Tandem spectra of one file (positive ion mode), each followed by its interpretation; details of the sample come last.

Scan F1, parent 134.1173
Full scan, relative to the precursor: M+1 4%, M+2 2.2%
57.9672(31)
72.0809(37)
86.0964(1000) "C5H12N+ (loss of CH4O2)"
116.1080(42)
134.1174(554) "C6H16NO2+ (precursor)"
Annotation: Ion formula C6H16NO2+; adduct and structure open. (p = 1.00). Observed at 2.6 min. Energy setting: 50.

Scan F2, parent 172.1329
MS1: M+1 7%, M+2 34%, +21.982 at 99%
67.0541(1000) "C5H7+"
98.8723(479)
109.1014(694) "C8H13+ (loss of CH5NO2)"
114.8844(426)
Annotation: Ion formula C9H18NO2+; adduct and structure open. (p = 0.99). Observed at 2.6 min. Energy setting: 50.

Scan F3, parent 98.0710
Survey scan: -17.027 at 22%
42.0339(156) "C2H4N+ (loss of C2H4N2)"
54.0338(300) "C3H4N+ (loss of CH4N2)"
57.0446(451) "C2H5N2+ (loss of C2H3N)"
81.0446(603) "C4H5N2+ (loss of NH3)"
98.0712(1000) "C4H8N3+ (precursor)"
Annotation: Ion formula C4H8N3+; adduct and structure open. (p = 1.00). Observed at 2.6 min. Energy setting: 50.

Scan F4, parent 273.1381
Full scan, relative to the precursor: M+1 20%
167.0729(602) "C12H9N+•"
180.0811(1000) "C13H10N+ (loss of C6H7N)"
181.0884(377) "C13H11N+•"
273.1366(385) "C19H17N2+ (precursor)"
Annotation: Ion formula C19H17N2+; adduct and structure open. (p = 0.95). Observed at 2.6 min. Energy setting: 50.

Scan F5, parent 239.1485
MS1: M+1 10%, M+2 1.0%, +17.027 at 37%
56.0569(152)
89.0596(1000) "C4H9O2+"
159.9778(153)
173.7945(189)
Annotation: Ion formula C10H23O6+; adduct and structure open. (p = 0.93). Observed at 2.6 min. Energy setting: 50.
Possible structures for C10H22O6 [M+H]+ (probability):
- pentaethylene glycol, OCCOCCOCCOCCOCCO 0.32
- other 0.68

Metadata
MS platform: Thermo Orbitrap Exploris 240
Run type: blank
Data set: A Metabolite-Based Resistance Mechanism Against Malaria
